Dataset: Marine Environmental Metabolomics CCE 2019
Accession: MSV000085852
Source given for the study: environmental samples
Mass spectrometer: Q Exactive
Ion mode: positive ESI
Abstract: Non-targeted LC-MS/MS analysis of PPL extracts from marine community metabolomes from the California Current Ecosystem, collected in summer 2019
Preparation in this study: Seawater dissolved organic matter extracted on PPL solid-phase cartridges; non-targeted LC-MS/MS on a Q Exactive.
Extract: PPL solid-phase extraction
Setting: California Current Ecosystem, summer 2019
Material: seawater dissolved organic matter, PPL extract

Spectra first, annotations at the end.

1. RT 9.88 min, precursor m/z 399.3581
116.071	59	C5H10NO2+
130.086	810	C6H12NO2+
228.196	999	C13H26NO2+ loss of C10H21NO
399.358	384	C23H47N2O3+ precursor
2. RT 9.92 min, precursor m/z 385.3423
116.071	741	C5H10NO2+
214.180	999	C12H24NO2+ loss of C10H21NO
325.321	66	C20H41N2O+ loss of C2H4O2
385.342	437	C22H45N2O3+ precursor
3. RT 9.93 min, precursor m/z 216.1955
104.071	224	C4H10NO2+ loss of C8H16
142.159	697	C9H20N+ loss of C3H6O2
151.939	44
216.196	999	C12H26NO2+ precursor
4. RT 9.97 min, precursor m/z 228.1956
81.070	68	C6H9+ loss of C7H17NO2
84.045	45	C4H6NO+ loss of C9H20O
88.076	112	C4H10NO+ loss of C9H16O
95.086	115	C7H11+ loss of C6H15NO2
109.102	64	C8H13+ loss of C5H13NO2
116.071	51	C5H10NO2+ loss of C8H16
116.952	64
118.968	45
119.976	63
130.086	999	C6H12NO2+ loss of C7H14
146.105	40
163.965	43
228.196	234	C13H26NO2+ precursor
5. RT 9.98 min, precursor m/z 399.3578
116.071	50	C5H10NO2+
130.086	744	C6H12NO2+
228.196	999	C13H26NO2+ loss of C10H21NO
325.321	41
399.358	369	C23H47N2O3+ precursor
6. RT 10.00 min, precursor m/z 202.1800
90.056	270	C3H8NO2+ loss of C8H16
142.159	448	C9H20N+ loss of C2H4O2
202.180	999	C11H24NO2+ precursor
7. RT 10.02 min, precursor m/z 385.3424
116.071	774	C5H10NO2+
214.180	999	C12H24NO2+ loss of C10H21NO
325.321	64
385.342	391	C22H45N2O3+ precursor
8. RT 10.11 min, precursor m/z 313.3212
81.071	65	C6H9+
93.070	53	C7H9+
95.086	64	C7H11+
105.070	36	C8H9+
107.086	52	C8H11+
109.102	48	C8H13+
119.086	48	C9H11+ loss of C10H30N2O
121.102	44	C9H13+ loss of C10H28N2O
133.101	37	C10H13+ loss of C9H28N2O
135.117	33	C10H15+ loss of C9H26N2O
142.159	498	C9H20N+ loss of C10H21NO
147.117	35	C11H15+ loss of C8H26N2O
157.101	33
172.170	579	C10H22NO+ loss of C9H19N
239.142	37
249.221	33
253.159	36
267.174	38
277.216	145
295.171	66
295.230	55
313.321	999	C19H41N2O+ precursor
9. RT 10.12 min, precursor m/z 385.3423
102.055	40	C4H8NO2+
116.071	743	C5H10NO2+
214.180	999	C12H24NO2+ loss of C10H21NO
325.321	71
385.342	432	C22H45N2O3+ precursor
10. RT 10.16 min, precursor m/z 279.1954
81.071	98	C6H9+ loss of C11H18O3
95.050	91	C6H7O+ loss of C11H20O2
95.086	155	C7H11+ loss of C10H16O3
107.086	77	C8H11+ loss of C9H16O3
109.102	87	C8H13+ loss of C9H14O3
135.117	73	C10H15+ loss of C7H12O3
145.102	87	C11H13+ loss of C6H14O3
149.023	218
159.117	64	C12H15+ loss of C5H12O3
163.075	76	C10H11O2+ loss of C7H16O
163.112	83	C11H15O+ loss of C6H12O2
205.122	999	C13H17O2+ loss of C4H10O
219.057	147
219.117	175
219.138	131	C14H19O2+ loss of C3H8O
219.174	106
222.122	68
223.124	211
247.133	265
261.186	76	C17H25O2+ loss of H2O
261.221	69
279.194	393	C17H27O3+ precursor
11. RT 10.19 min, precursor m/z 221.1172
83.086	59	C6H11+ loss of C7H6O3
95.050	24	C6H7O+ loss of C7H10O2
95.086	28	C7H11+ loss of C6H6O3
105.070	26	C8H9+ loss of C5H8O3
111.044	26	C6H7O2+ loss of C7H10O
119.086	24	C9H11+ loss of C4H6O3
123.117	62	C9H15+ loss of C4H2O3
125.060	60	C7H9O2+ loss of C6H8O
133.101	60	C10H13+ loss of C3H4O3
137.060	397	C8H9O2+ loss of C5H8O
139.075	24	C8H11O2+ loss of C5H6O
147.117	25	C11H15+ loss of C2H2O3
151.075	41	C9H11O2+ loss of C4H6O
151.112	85	C10H15O+ loss of C3H2O2
161.096	114	C11H13O+ loss of C2H4O2
165.055	425	C9H9O3+ loss of C4H8
165.091	55	C10H13O2+ loss of C3H4O
175.112	86	C12H15O+ loss of CH2O2
179.107	84	C11H15O2+ loss of C2H2O
193.122	244	C12H17O2+ loss of CO
203.106	33
221.117	999	C13H17O3+ precursor
12. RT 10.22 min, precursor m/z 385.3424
116.071	759	C5H10NO2+
214.180	999	C12H24NO2+ loss of C10H21NO
325.321	62
385.342	386	C22H45N2O3+ precursor

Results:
1 (399.3581): Ion C23H47N2O3+, likely [M+H]+ of C23H46N2O3; structure open. Likely class: Carboxylic acids and derivatives. Confidence 0.96.
2 (385.3423): Ion C22H45N2O3+, likely [M+H]+ of C22H44N2O3; structure open. Likely class: Organonitrogen compounds.
3 (216.1955): Ion C12H26NO2+, likely [M+H]+ of C12H25NO2; structure open. Likely class: Carboxylic acids and derivatives.
4 (228.1956): Composition C13H26NO2+; not identified further.
5 (399.3578): Ion C23H47N2O3+, likely [M+H]+ of C23H46N2O3; structure open. Likely class: Carboxylic acids and derivatives.
6 (202.1800): Ion C11H24NO2+, likely [M+H]+ of C11H23NO2; structure open. Likely class: Carboxylic acids and derivatives.
7 (385.3424): Ion C22H45N2O3+, likely [M+H]+ of C22H44N2O3; structure open. Likely class: Organonitrogen compounds.
8 (313.3212): Ion C19H41N2O+, likely [M+H]+ of C19H40N2O; structure open. Likely class: Carboxylic acids and derivatives.
9 (385.3423): Ion C22H45N2O3+, likely [M+H]+ of C22H44N2O3; structure open. Likely class: Organonitrogen compounds. Confidence 0.99.
10 (279.1954): Composition C17H27O3+; not identified further.
11 (221.1172): Composition C13H17O3+; not identified further. Confidence 1.00.
12 (385.3424): Ion C22H45N2O3+, likely [M+H]+ of C22H44N2O3; structure open. Likely class: Organonitrogen compounds. Confidence 0.99.
